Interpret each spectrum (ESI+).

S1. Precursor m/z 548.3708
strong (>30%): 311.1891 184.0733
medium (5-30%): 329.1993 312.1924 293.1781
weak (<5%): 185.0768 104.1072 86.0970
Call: [M+H]+ of LPC 20:2, C28H54NO7P (rule-based lipid annotation). Eluted at 27.1 min.
Peaks: 86.0970: C5H12N+; 184.0733: C5H15NO4P+

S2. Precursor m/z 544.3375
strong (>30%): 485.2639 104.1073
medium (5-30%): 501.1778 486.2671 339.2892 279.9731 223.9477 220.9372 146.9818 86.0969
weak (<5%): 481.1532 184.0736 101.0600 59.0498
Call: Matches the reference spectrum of LPC 18:1: C26H52NO7P, ion [M+Na]+. Class: lysophosphatidylcholine. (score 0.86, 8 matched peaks). Eluted at 27.2 min.
Peaks: 86.0969: C5H12N+; 104.1073: C5H14NO+; 146.9818: C2H5NaO4P+; 339.2892: C21H39O3+; 485.2639: C23H43NaO7P+ loss of C3H9N

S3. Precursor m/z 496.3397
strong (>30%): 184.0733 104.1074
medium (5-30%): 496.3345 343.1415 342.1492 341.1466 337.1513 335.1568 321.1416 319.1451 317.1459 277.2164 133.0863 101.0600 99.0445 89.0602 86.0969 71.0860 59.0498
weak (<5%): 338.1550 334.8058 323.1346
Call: LPC 16:0, C24H50NO7P, [M+H]+; lysophosphatidylcholine by its class-specific fragments. Eluted at 27.2 min.
Peaks: 59.0498: C3H7O+; 71.0860: C5H11+; 86.0969: C5H12N+; 99.0445: C5H7O2+; 101.0600: C5H9O2+; 104.1074: C5H14NO+; 184.0733: C5H15NO4P+

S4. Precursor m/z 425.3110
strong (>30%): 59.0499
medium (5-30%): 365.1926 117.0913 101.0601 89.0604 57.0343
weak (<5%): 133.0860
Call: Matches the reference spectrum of PPG (7). Formula C21H44O8, ion [M+H]+, structure CC(O)COC(C)COC(C)COC(C)COC(C)COC(C)COC(C)CO. (Organic oxygen compounds > Organooxygen compounds). Eluted at 27.2 min.
Peaks: 57.0343: C3H5O+; 59.0499: C3H7O+; 89.0604: C4H9O2+ (*COC(C)CO); 117.0913: C6H13O2+

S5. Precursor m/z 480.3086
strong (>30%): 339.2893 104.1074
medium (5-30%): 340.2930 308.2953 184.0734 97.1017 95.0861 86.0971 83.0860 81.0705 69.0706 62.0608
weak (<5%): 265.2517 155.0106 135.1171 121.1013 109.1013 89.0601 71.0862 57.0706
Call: The ion is C23H47NO7P+. Class: Glycerophospholipids. Eluted at 27.2 min.
Peaks: 57.0706: C4H9+; 62.0608: C2H8NO+; 69.0706: C5H9+; 81.0705: C6H9+; 83.0860: C6H11+; 86.0971: C5H12N+; 95.0861: C7H11+; 97.1017: C7H13+; 104.1074: C5H14NO+; 109.1013: C8H13+; 184.0734: C5H15NO4P+; 308.2953: C20H38NO+ loss of C3H9O6P; 339.2893: C21H39O3+ loss of C2H8NO4P

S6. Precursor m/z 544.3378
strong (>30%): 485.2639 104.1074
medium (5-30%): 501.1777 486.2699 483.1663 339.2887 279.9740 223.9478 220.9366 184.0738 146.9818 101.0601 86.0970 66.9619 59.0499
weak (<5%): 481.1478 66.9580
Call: Tentative: LPC 18:1 (C26H52NO7P, [M+Na]+). Compound class: lysophosphatidylcholine. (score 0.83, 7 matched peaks). Eluted at 27.2 min.
Peaks: 86.0970: C5H12N+; 104.1074: C5H14NO+; 146.9818: C2H5NaO4P+; 339.2887: C19H40NaO3+; 485.2639: C23H43NaO7P+ loss of C3H9N

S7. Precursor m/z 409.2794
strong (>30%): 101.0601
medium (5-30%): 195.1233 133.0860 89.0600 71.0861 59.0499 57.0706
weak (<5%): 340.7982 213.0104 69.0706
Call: Likely formula C20H40O8 ([M+H]+, ion C20H41O8+). Class: Carboxylic acids and derivatives. Eluted at 27.3 min.
Peaks: 57.0706: C4H9+; 59.0499: C3H7O+; 71.0861: C5H11+; 89.0600: C4H9O2+; 101.0601: C5H9O2+; 133.0860: C6H13O3+; 195.1233: C8H19O5+

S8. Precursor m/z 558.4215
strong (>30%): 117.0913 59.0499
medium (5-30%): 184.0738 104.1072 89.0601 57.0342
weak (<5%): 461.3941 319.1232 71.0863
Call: C27H56O10, seen as [M+NH4]+; assigned to PPG (9), CC(O)COC(C)COC(C)COC(C)COC(C)COC(C)COC(C)COC(C)COC(C)CO. Class: Organooxygen compounds. Eluted at 27.3 min.
Peaks: 57.0342: C3H5O+; 59.0499: C3H7O+; 89.0601: C4H9O2+ (*COC(C)CO); 117.0913: C6H13O2+; 184.0738: C9H12O4+•
Possible structures for C27H56O10 [M+NH4]+ (probability): PPG (9), CC(O)COC(C)COC(C)COC(C)COC(C)COC(C)COC(C)COC(C)COC(C)CO: 90%; something else: 10%

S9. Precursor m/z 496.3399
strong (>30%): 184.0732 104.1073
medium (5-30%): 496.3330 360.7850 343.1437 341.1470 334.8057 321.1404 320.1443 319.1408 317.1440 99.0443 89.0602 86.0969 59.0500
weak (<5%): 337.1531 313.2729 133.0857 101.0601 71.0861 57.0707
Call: Lipid: LPC 16:0 (C24H50NO7P, [M+H]+). Eluted at 27.3 min.
Peaks: 59.0500: C3H7O+; 86.0969: C5H12N+; 99.0443: C5H7O2+; 104.1073: C5H14NO+; 184.0732: C5H15NO4P+

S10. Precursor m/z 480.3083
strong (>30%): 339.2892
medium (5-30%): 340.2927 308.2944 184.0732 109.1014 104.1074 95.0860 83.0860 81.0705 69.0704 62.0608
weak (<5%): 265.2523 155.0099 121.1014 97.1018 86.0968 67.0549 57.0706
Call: The ion is C23H47NO7P+. Class: Glycerophospholipids. Eluted at 27.3 min.
Peaks: 62.0608: C2H8NO+; 69.0704: C5H9+; 81.0705: C6H9+; 83.0860: C6H11+; 95.0860: C7H11+; 97.1018: C7H13+; 104.1074: C5H14NO+; 109.1014: C8H13+; 184.0732: C5H15NO4P+; 339.2892: C21H39O3+ loss of C2H8NO4P

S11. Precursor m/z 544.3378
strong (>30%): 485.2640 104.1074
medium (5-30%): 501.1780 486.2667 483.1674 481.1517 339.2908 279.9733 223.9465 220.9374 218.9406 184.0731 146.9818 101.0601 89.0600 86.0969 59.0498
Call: [M+Na]+ of C26H52NO7P. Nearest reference: LPC 18:1; the fit is partial. The chain is known only by its carbons and double bonds. Belongs to lysophosphatidylcholine. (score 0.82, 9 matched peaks). Eluted at 27.3 min.
Peaks: 86.0969: C5H12N+; 104.1074: C5H14NO+; 146.9818: C2H5NaO4P+; 339.2908: C21H39O3+; 485.2640: C23H43NaO7P+ loss of C3H9N

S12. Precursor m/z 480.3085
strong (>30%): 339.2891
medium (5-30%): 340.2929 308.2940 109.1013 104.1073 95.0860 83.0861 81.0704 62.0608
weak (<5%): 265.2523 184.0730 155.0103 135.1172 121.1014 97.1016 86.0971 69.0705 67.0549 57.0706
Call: Level 3: LPE 18:1 | C23H46NO7P | [M+H]+. Eluted at 27.4 min.
Peaks: 57.0706: C4H9+; 62.0608: C2H8NO+; 69.0705: C5H9+; 81.0704: C6H9+; 83.0861: C6H11+; 95.0860: C7H11+; 97.1016: C7H13+; 109.1013: C8H13+; 155.0103: C3H8O5P+

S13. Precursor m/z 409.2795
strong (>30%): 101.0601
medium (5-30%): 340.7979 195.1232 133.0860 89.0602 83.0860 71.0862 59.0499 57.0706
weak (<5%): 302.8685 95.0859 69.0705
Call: Likely formula C20H40O8 ([M+H]+, ion C20H41O8+). Class: Carboxylic acids and derivatives. Eluted at 27.4 min.
Peaks: 57.0706: C4H9+; 59.0499: C3H7O+; 71.0862: C5H11+; 83.0860: C6H11+; 89.0602: C4H9O2+; 101.0601: C5H9O2+; 133.0860: C6H13O3+; 195.1232: C8H19O5+

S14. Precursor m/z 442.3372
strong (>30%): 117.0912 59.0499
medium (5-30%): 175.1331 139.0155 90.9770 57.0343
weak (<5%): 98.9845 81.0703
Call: PPG (7), CC(O)COC(C)COC(C)COC(C)COC(C)COC(C)COC(C)CO or a close isomer (C21H44O8, [M+NH4]+). Class: Organooxygen compounds. Eluted at 27.5 min.
Peaks: 57.0343: C3H5O+; 59.0499: C3H7O+; 81.0703: C6H9+; 117.0912: C6H13O2+; 175.1331: C9H19O3+
Possible structures for C21H44O8 [M+NH4]+ (probability): PPG (7), CC(O)COC(C)COC(C)COC(C)COC(C)COC(C)COC(C)CO: 34%; CC(O)COCC(C)OCC(C)OCC(C)OCC(C)OCC(C)OCC(C)O: 6%; something else: 60%

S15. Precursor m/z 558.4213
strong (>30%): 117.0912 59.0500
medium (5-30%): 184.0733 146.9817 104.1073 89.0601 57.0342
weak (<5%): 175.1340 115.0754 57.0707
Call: C27H56O10, seen as [M+NH4]+; assigned to PPG (9), CC(O)COC(C)COC(C)COC(C)COC(C)COC(C)COC(C)COC(C)COC(C)CO. Class: Organooxygen compounds. Eluted at 27.5 min.
Peaks: 57.0342: C3H5O+; 59.0500: C3H7O+; 89.0601: C4H9O2+ (*COC(C)CO); 117.0912: C6H13O2+; 184.0733: C9H12O4+•
Possible structures for C27H56O10 [M+NH4]+ (probability): PPG (9), CC(O)COC(C)COC(C)COC(C)COC(C)COC(C)COC(C)COC(C)COC(C)CO: 91%; something else: 9%

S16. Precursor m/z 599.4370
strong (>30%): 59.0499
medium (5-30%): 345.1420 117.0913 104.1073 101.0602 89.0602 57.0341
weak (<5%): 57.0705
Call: PPG (10), CC(O)COC(C)COC(C)COC(C)COC(C)COC(C)COC(C)COC(C)COC(C)COC(C)CO or a close isomer (C30H62O11, [M+H]+). Class: Organooxygen compounds. Eluted at 27.5 min.
Peaks: 57.0341: C3H5O+; 59.0499: C3H7O+; 89.0602: C4H9O2+; 101.0602: C5H9O2+; 117.0913: C6H13O2+
Possible structures for C30H62O11 [M+H]+ (probability): PPG (10), CC(O)COC(C)COC(C)COC(C)COC(C)COC(C)COC(C)COC(C)COC(C)COC(C)CO: 35%; CC(O)COC(C)COC(C)COC(C)COC(C)COCC(C)OCC(C)OCC(C)OCC(C)OCC(C)O: 4%; something else: 61%

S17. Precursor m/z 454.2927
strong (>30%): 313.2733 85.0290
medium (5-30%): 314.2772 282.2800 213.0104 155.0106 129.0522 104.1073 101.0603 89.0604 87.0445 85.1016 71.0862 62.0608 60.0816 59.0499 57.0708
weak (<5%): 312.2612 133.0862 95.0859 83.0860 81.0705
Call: lysophosphatidylethanolamine; LPE 16:0; C21H44NO7P; [M+H]+. Eluted at 27.5 min.
Peaks: 57.0708: C4H9+; 59.0499: C3H7O+; 62.0608: C2H8NO+; 71.0862: C5H11+; 83.0860: C6H11+; 85.0290: C4H5O2+; 85.1016: C6H13+; 87.0445: C4H7O2+; 89.0604: C4H9O2+; 95.0859: C7H11+; 101.0603: C5H9O2+; 133.0862: C6H13O3+; 155.0106: C3H8O5P+; 282.2800: C18H36NO+ loss of C3H9O6P

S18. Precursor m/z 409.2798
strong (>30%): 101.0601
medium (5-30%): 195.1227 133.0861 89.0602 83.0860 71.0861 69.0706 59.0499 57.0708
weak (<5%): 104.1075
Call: Likely formula C20H40O8 ([M+H]+, ion C20H41O8+). Class: Carboxylic acids and derivatives. Eluted at 27.6 min.
Peaks: 57.0708: C4H9+; 59.0499: C3H7O+; 69.0706: C5H9+; 71.0861: C5H11+; 83.0860: C6H11+; 89.0602: C4H9O2+; 101.0601: C5H9O2+; 133.0861: C6H13O3+; 195.1227: C8H19O5+

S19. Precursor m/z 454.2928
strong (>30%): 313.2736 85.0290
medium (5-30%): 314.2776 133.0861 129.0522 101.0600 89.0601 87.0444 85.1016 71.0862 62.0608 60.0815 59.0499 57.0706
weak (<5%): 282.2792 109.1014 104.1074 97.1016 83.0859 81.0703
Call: LPE 16:0, C21H44NO7P, [M+H]+; lysophosphatidylethanolamine by its class-specific fragments. Eluted at 27.7 min.
Peaks: 57.0706: C4H9+; 59.0499: C3H7O+; 62.0608: C2H8NO+; 71.0862: C5H11+; 81.0703: C6H9+; 83.0859: C6H11+; 85.0290: C4H5O2+; 85.1016: C6H13+; 87.0444: C4H7O2+; 89.0601: C4H9O2+; 97.1016: C7H13+; 101.0600: C5H9O2+; 109.1014: C8H13+; 133.0861: C6H13O3+; 282.2792: C18H36NO+ loss of C3H9O6P; 313.2736: C19H37O3+ loss of C2H8NO4P

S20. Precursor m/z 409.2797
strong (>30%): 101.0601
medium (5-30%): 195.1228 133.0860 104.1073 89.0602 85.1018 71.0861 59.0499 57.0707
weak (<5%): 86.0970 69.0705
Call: Likely formula C20H40O8 ([M+H]+, ion C20H41O8+). Class: Carboxylic acids and derivatives. Eluted at 27.7 min.
Peaks: 57.0707: C4H9+; 59.0499: C3H7O+; 71.0861: C5H11+; 85.1018: C6H13+; 89.0602: C4H9O2+; 101.0601: C5H9O2+; 133.0860: C6H13O3+; 195.1228: C8H19O5+

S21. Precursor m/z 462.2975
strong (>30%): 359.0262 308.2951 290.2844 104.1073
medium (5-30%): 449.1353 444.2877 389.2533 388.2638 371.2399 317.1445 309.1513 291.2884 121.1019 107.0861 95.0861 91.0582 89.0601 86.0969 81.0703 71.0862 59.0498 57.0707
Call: Tentative composition C23H45NO6P+. Eluted at 27.7 min.
Peaks: 57.0707: C4H9+; 59.0498: C3H7O+; 71.0862: C5H11+; 81.0703: C6H9+; 86.0969: C5H12N+; 95.0861: C7H11+; 104.1073: C5H14NO+; 107.0861: C8H11+; 121.1019: C9H13+; 290.2844: C20H36N+ loss of C3H9O6P; 308.2951: C20H38NO+ loss of C3H7O5P; 444.2877: C23H43NO5P+ loss of H2O

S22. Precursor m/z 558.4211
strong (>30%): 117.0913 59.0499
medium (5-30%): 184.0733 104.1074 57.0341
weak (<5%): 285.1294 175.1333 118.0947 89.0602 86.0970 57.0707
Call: The ion is C27H60NO10+. Class: Organooxygen compounds. Eluted at 27.7 min.
Peaks: 57.0341: C3H5O+; 57.0707: C4H9+; 59.0499: C3H7O+; 89.0602: C4H9O2+; 117.0913: C6H13O2+; 175.1333: C9H19O3+; 184.0733: C9H12O4+•

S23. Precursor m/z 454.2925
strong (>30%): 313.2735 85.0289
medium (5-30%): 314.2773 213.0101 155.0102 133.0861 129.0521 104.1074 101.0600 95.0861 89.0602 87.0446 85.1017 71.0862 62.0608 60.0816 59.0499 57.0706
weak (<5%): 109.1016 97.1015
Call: Lipid: LPE 16:0 (C21H44NO7P, [M+H]+). Eluted at 27.8 min.
Peaks: 57.0706: C4H9+; 59.0499: C3H7O+; 62.0608: C2H8NO+; 71.0862: C5H11+; 85.0289: C4H5O2+; 85.1017: C6H13+; 87.0446: C4H7O2+; 89.0602: C4H9O2+; 95.0861: C7H11+; 97.1015: C7H13+; 101.0600: C5H9O2+; 109.1016: C8H13+; 133.0861: C6H13O3+; 155.0102: C3H8O5P+

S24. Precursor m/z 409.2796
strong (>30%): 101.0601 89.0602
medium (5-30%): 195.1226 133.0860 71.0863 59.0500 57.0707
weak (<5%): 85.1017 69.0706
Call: Likely formula C20H40O8 ([M+H]+, ion C20H41O8+). Class: Carboxylic acids and derivatives. Eluted at 27.8 min.
Peaks: 57.0707: C4H9+; 59.0500: C3H7O+; 71.0863: C5H11+; 89.0602: C4H9O2+; 101.0601: C5H9O2+; 133.0860: C6H13O3+; 195.1226: C8H19O5+

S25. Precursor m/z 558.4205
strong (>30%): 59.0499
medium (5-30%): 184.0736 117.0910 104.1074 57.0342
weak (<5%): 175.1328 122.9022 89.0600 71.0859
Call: C27H56O10, seen as [M+NH4]+; assigned to PPG (9), CC(O)COC(C)COC(C)COC(C)COC(C)COC(C)COC(C)COC(C)COC(C)CO. Class: Organooxygen compounds. Eluted at 27.9 min.
Peaks: 57.0342: C3H5O+; 59.0499: C3H7O+; 89.0600: C4H9O2+ (*COC(C)CO); 117.0910: C6H13O2+; 184.0736: C9H12O4+•
Possible structures for C27H56O10 [M+NH4]+ (probability): PPG (9), CC(O)COC(C)COC(C)COC(C)COC(C)COC(C)COC(C)COC(C)COC(C)CO: 92%; something else: 8%

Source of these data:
Sample origin: Bathymodiolus childressi
MS platform: Q Exactive
Preparation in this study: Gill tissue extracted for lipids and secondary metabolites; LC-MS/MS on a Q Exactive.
Sample: material: gill tissue
Project: Bathymodiolus comp
